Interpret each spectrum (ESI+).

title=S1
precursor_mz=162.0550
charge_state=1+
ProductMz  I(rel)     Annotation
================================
118.065    1000       C8H8N+ (loss of CO2)
162.055    675        precursor
144.045    127        C9H6NO+ (loss of H2O)
106.073    88
134.069    76
Call: Level 2: Indole-3-carboxylic acid | C9H7NO2 | [M+H]+ | O=C(O)c1c[nH]c2ccccc12 No standard was run, so an isomer is possible. Retention 4.1 min. CE 30.

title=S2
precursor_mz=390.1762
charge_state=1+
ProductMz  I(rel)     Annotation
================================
161.060    1000       C10H9O2+
193.086    731        C11H13O3+
133.065    201        C9H9O+
211.097    156        C11H15O4+
105.070    69         C8H9+
85.029     64         C4H5O2+
Call: Neutral formula C17H24O9 ([M+NH4]+); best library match Syringin, SMILES O(C)c1cc(C=CCO)cc(OC)c1OC1OC(CO)C(O)C(O)C1O. No standard was run, so an isomer is possible. Retention 4.3 min. CE 30.

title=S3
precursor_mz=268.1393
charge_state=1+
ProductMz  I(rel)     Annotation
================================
89.060     1000       C4H9O2+
71.049     322        C4H7O+
85.029     44         C4H5O2+
Call: Composition C10H22NO7+; not identified further. Retention 4.4 min. CE 30.

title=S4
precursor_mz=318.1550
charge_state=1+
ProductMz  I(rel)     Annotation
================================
85.029     1000       C4H5O2+
121.065    950        C8H9O+
145.050    576        C6H9O4+
127.039    312        C6H7O3+
97.029     215        C5H5O2+
187.076    197        C12H11O2+
205.086    141        C12H13O3+
163.061    116        C6H11O5+
124.039    114
91.039     110        C3H7O3+
69.034     91         C4H5O+
229.086    80         C14H13O3+ (loss of H11NO4)
109.029    78         C6H5O2+
61.029     72         C2H5O2+
247.097    68         C14H15O4+ (loss of H9NO3)
180.087    61
265.107    60
99.044     45         C5H7O2+
Call: Neutral formula C14H20O7 ([M+NH4]+); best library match Salidroside, SMILES OCC1OC(OCCc2ccc(O)cc2)C(O)C(O)C1O. The spectrum does not separate it from 2-[4-(2-hydroxyethyl)phenoxy]-6-(hydroxymethyl)oxane-3,4,5-triol (OCCc1ccc(OC2OC(CO)C(O)C(O)C2O)cc1). Retention 4.4 min. CE 30.

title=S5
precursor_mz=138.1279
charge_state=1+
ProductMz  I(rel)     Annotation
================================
138.128    1000       precursor
93.070     178        C7H9+ (loss of C2H7N)
82.065     82         C5H8N+ (loss of C4H8)
81.070     78         C6H9+ (loss of C3H7N)
96.081     75         C6H10N+ (loss of C3H6)
79.054     65         C6H7+ (loss of C3H9N)
121.101    61         C9H13+ (loss of NH3)
110.060    46
95.085     39         C7H11+ (loss of C2H5N)
67.055     38         C5H7+ (loss of C4H9N)
55.055     37         C4H7+ (loss of C5H9N)
83.073     20
110.097    17         C7H12N+ (loss of C2H4)
58.065     16         C3H8N+ (loss of C6H8)
70.066     15         C4H8N+ (loss of C5H8)
72.081     13         C4H10N+ (loss of C5H6)
120.044    13
94.065     12         C6H8N+ (loss of C3H8)
56.050     11         C3H6N+ (loss of C6H10)
109.088    10
114.144    10
Call: Composition C9H16N+; not identified further. Retention 4.6 min. CE 30.

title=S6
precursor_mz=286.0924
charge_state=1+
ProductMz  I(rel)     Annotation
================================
124.039    1000       C6H6NO2+
286.093    121        precursor
Call: Composition C12H16NO7+; not identified further. Retention 4.7 min. CE 30.
Ranked candidates: N-Glucosylnicotinate, O=C(O)c1ccc[n+](C2OC(CO)C(O)C(O)C2O)c1 as [M]+: 0.30 | Buchananine, O=C(OCC1OC(O)C(O)C(O)C1O)c1cccnc1 as [M+H]+: 0.05 | O=C(OC1OC(CO)C(O)C(O)C1O)c1cccnc1 as [M+H]+ (in silico): 0.03 | other: 0.62

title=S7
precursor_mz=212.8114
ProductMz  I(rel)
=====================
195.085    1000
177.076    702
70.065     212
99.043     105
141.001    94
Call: Unassigned. Retention 4.8 min. CE 30.

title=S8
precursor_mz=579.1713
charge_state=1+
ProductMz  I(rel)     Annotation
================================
287.055    1000       C15H11O6+
85.028     190        C4H5O2+
71.049     172        C4H7O+
433.113    106        C21H21O10+
129.055    52         C6H9O3+
Call: Level 2: Kaempferitrin | C27H30O14 | [M+H]+ | c1(OC2OC(C)C(O)C(O)C2O)cc(O)c2c(=O)c(OC3OC(C)C(O)C(O)C3O)c(-c3ccc(O)cc3)oc2c1 Stereochemistry is not determined. Retention 4.8 min. CE 30.

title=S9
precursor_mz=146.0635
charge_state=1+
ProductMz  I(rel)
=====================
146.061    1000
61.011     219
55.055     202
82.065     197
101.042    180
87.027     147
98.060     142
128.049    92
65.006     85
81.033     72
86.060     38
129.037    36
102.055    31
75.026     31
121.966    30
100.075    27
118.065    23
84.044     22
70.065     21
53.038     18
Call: Not annotated. Retention 4.9 min. CE 30.

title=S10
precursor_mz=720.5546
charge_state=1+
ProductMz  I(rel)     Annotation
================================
579.535    1000       C37H71O4+
57.070     195        C4H9+
71.086     169        C5H11+
95.086     127        C7H11+
85.101     113        C6H13+
81.070     85         C6H9+
109.101    76         C8H13+
83.086     75         C6H11+
97.101     71         C7H13+
253.253    64         C17H33O+
296.295    48         C19H38NO+
123.117    41         C9H15+
67.054     40         C5H7+
Call: phosphatidylethanolamine; PE 34:0; C39H78NO8P; [M+H]+. Sum composition; the individual chains are not resolved. Retention 4.9 min. CE 30.

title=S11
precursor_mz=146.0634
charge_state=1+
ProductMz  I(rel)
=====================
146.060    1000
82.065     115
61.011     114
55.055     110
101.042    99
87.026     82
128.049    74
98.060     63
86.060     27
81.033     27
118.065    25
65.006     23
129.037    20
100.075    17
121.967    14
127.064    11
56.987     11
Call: Unknown. Retention 5.0 min. CE 30.

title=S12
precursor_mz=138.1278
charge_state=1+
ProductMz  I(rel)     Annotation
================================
138.128    1000       precursor
93.070     147        C7H9+ (loss of C2H7N)
121.101    74         C9H13+ (loss of NH3)
96.081     74         C6H10N+ (loss of C3H6)
82.065     70         C5H8N+ (loss of C4H8)
81.070     57         C6H9+ (loss of C3H7N)
79.054     51         C6H7+ (loss of C3H9N)
95.086     43         C7H11+ (loss of C2H5N)
67.054     30         C5H7+ (loss of C4H9N)
72.081     24         C4H10N+ (loss of C5H6)
56.050     21         C3H6N+ (loss of C6H10)
110.096    20         C7H12N+ (loss of C2H4)
55.055     19         C4H7+ (loss of C5H9N)
70.065     12         C4H8N+ (loss of C5H8)
58.065     11         C3H8N+ (loss of C6H8)
84.081     11         C5H10N+ (loss of C4H6)
83.073     10
110.060    8
83.085     7          C6H11+ (loss of C3H5N)
109.089    7
109.052    6
91.054     6
Call: Composition C9H16N+; not identified further. Retention 5.0 min. CE 30.

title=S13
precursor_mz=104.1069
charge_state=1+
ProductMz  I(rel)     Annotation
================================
104.107    1000       precursor
60.081     297        C3H10N+ protonated trimethylamine
58.065     21         C3H8N+ dimethyliminium
Call: Best structure, with high confidence: Choline, C[N+](C)(C)CCO (C5H14NO, [M]+). Retention 5.0 min. CE 30.
Ranked candidates for C5H14NO [M]+: Choline, C[N+](C)(C)CCO: 0.93 | other: 0.07

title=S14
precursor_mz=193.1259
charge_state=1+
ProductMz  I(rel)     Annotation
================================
69.070     1000       C5H9+
175.115    258        C9H19OS+ (loss of H2O)
193.126    230        precursor
111.117    198        C8H15+ (loss of CH6O2S)
55.055     79         C4H7+
Call: Composition C9H21O2S+; not identified further. Retention 5.1 min. CE 30.

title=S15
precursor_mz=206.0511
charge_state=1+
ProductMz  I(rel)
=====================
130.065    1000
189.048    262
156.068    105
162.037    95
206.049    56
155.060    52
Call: Unassigned. Retention 5.2 min. CE 30.

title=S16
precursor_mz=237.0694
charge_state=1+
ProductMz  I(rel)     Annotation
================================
130.065    1000       C9H8N+
206.051    311        C10H10N2OS+•
189.048    271        C10H9N2S+ (loss of CH4O2)
117.057    167        C8H7N+•
147.056    143        C8H7N2O+ (loss of C3H6OS)
160.076    105        C10H10NO+ (loss of CH3NOS)
162.037    58         C9H8NS+ (loss of C2H5NO2)
144.068    56
Call: Composition C11H13N2O2S+; not identified further. Class: Indoles and derivatives. Retention 5.3 min. CE 30.

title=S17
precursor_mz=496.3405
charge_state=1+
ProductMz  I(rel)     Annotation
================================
184.073    1000       C5H15NO4P+
104.107    767        C5H14NO+
496.340    321        precursor
132.048    181
86.096     161        C5H12N+
478.330    78         C24H49NO6P+ (loss of H2O)
125.000    56         C2H6O4P+
60.081     50         C3H10N+
Call: [M+H]+ of LPC 16:0, C24H50NO7P (rule-based lipid annotation). Retention 5.3 min. CE 30.

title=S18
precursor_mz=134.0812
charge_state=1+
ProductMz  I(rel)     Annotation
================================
74.060     1000       C3H8NO+ (loss of C2H4O2)
56.050     178        C3H6N+ (loss of C2H6O3)
134.081    97         precursor
88.039     47         C3H6NO2+ (loss of C2H6O)
Call: Ion C5H12NO3+, likely [M+H]+ of C5H11NO3; structure open. Retention 5.4 min. CE 30.
Ranked candidates for C5H11NO3 [M+H]+: methyl (2S)-2-amino-4-hydroxybutanoate, COC(=O)C(N)CCO (in silico): 0.13 | methyl (2S,3S)-2-amino-3-hydroxybutanoate, COC(=O)C(N)C(C)O: 0.05 | other: 0.82

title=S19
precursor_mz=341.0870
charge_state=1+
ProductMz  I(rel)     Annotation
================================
207.065    1000       C11H11O4+
175.039    565        C10H7O3+
147.044    163        C9H7O2+ coumaroyl acylium
119.049    127        C8H7O+
Call: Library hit: Sinapoyl malate; C15H16O9; [M+H]+; COc1cc(C=CC(=O)OC(CC(=O)O)C(=O)O)cc(OC)c1O. Retention 5.4 min. CE 30.

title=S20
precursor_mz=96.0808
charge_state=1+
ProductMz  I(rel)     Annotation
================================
96.081     1000       precursor
79.054     159        C6H7+ (loss of NH3)
69.070     148        C5H9+ (loss of HCN)
55.055     142        C4H7+ (loss of C2H3N)
81.057     106
53.039     30         C4H5+ (loss of C2H5N)
68.050     28         C4H6N+ (loss of C2H4)
94.065     11
67.054     8          C5H7+ (loss of CH3N)
80.050     8          C5H6N+ (loss of CH4)
56.050     7          C3H6N+ (loss of C3H4)
Call: Composition C6H10N+; not identified further. Retention 5.5 min. CE 30.

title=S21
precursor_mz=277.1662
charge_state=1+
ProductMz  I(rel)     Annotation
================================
277.166    1000       precursor
147.044    812        C9H7O2+
114.103    285        C5H12N3+
260.140    176        C14H18N3O2+ (loss of NH3)
218.118    108        C13H16NO2+ (loss of CH5N3)
217.134    74         C13H17N2O+ (loss of CH4N2O)
131.129    60         C5H15N4+
115.087    55         C5H11N2O+
72.081     33         C4H10N+
Call: Formula C14H20N4O2, ion [M+H]+. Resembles Coumaroyl agmatine (NC(N)=NCCCCNC(=O)C=Cc1ccc(O)cc1) but not peak for peak; possibly an isomer. Retention 5.6 min. CE 30.

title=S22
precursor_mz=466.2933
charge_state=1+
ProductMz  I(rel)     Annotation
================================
325.274    1000       C20H37O3+
62.060     223        C2H8NO+
294.280    101        C19H36NO+
155.011    58         C3H8O5P+
95.086     57         C7H11+
81.070     55         C6H9+
69.070     52         C5H9+
448.283    52         C22H43NO6P+ (loss of H2O)
83.086     46         C6H11+
251.237    40         C17H31O+
Call: Fragments are those of a lysophosphatidylethanolamine. Mass fits LPE 17:1, C22H44NO7P, as [M+H]+. Double-bond position and branching are not determined. Retention 5.6 min. CE 30.

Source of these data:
Species: Arabidopsis thaliana
Mass spectrometer: Thermo Q Exactive HF hybrid Orbitrap
Material: plant tissue
Method: HILIC amide, positive mode
Dataset: Arabidopsis Nit1 knockout metabolomics
